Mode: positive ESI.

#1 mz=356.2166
{"m_z": [129.0662,132.1003,140.1417,141.0659,154.1568,155.0741,197.1275,197.1627,198.1299,211.1774,225.1242,237.1242,243.1684,245.1831,257.1826,297.1342,345.1514], "h": [6,11,3,4,6,2,100,4,13,2,5,6,3,4,4,4,2], "ion": ["","C6H14NO2+","","","","","C10H17N2O2+","","","","","","","","","",""]}
What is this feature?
Ion C17H30N3O5+, likely [M+H]+ of C17H29N3O5; structure open. Retention time: 5.7 min.

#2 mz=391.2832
{"m_z": [133.1011,135.1164,136.0744,143.0841,145.1008,147.1140,149.1340,159.1162,161.1321,173.1327,188.1446,197.1311,199.1469,203.1006,211.1449,215.1378,273.0994,277.1486,295.2394,319.2398,337.2503,355.2617], "h": [24,17,11,14,17,15,23,52,15,36,27,19,23,15,11,12,12,13,12,11,62,100], "ion": ["C10H13+","C10H15+","","C11H11+","C11H13+","","","C12H15+","C12H17+","","","C15H17+","C15H19+","","","","","","C22H31+ loss of C2H8O4","C24H31+ loss of H8O4","C24H33O+ loss of 3 H2O","C24H35O2+ loss of 2 H2O"]}
Best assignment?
Composition C24H39O4+; not identified further. Likely class: Steroids and steroid derivatives. Retention time: 7.0 min.

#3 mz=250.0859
{"m_z": [95.0508,105.0331,105.0731,106.0335,110.0703,120.0572,144.0433,145.0414,166.0899,175.0573,194.0983,204.0785,206.1008,207.0126,219.0931,220.0951,221.0905,228.0804,230.0751,248.0892], "h": [7,100,6,9,6,6,7,5,5,8,6,13,5,5,8,22,8,7,7,52], "ion": ["","C7H5O+","","","","","C9H6NO+","","","","","","","","","","","","",""]}
What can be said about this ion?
Composition C16H12NO2+; not identified further. Retention time: 7.4 min.

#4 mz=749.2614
{"m_z": [133.0852,177.1123,183.1461,199.1036,211.1395,229.1530,230.1082,230.1565,244.1281,245.0807,245.1066,247.0863,273.1013,321.1228,336.1485,337.1510,344.1731,364.1443,386.1254,387.1274,388.1299,411.1883], "h": [3,4,3,3,3,9,3,2,3,3,10,12,10,4,10,3,3,8,100,27,4,2], "ion": ["","","","","","","","","","","C17H13N2+","C16H11N2O+","C18H13N2O+","C22H18NaO+","C23H18N3+","","","","","","",""]}
What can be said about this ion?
Ion C48H34N6NaO2+, likely [2M+Na]+ of C24H17N3O; structure open. Likely class: Indoles and derivatives. This ion alone may not settle the call. Retention time: 7.4 min.

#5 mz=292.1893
{"m_z": [103.0533,110.0701,114.0575,120.0809,121.0841,130.0661,131.0456,132.0444,149.0572,158.0587,161.0945,166.0854,167.0883,176.0700,201.1037,247.1035,248.1031,249.1582], "h": [6,2,2,100,11,5,2,2,5,7,2,23,3,3,4,2,3,3], "ion": ["C8H7+","","","C8H10N+ phenylalanine immonium","","","","","","","","C9H12NO2+ (piece *NC(Cc1ccccc1)C(=O)O)","","","","","",""]}
What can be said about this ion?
Putatively Phe-C8:0 (C17H25NO3, [M+H]+): N(C(=O)CCCCCCC)C(Cc1ccccc1)C(=O)O. Retention time: 8.5 min.

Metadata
Sample origin: Cutibacterium acnes
MS platform: maXis
Preparation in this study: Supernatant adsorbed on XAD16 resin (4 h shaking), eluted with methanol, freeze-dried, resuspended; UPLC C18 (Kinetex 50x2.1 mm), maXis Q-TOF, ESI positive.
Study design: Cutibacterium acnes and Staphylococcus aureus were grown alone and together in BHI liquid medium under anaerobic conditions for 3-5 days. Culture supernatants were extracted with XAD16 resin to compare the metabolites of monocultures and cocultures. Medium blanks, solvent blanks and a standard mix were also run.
Material: culture supernatant XAD16 extract
Strain: KPA171202
Treatment: monoculture
Setting: anaerobic culture
Method: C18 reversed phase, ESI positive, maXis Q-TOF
Medium: BHI liquid medium
Dataset: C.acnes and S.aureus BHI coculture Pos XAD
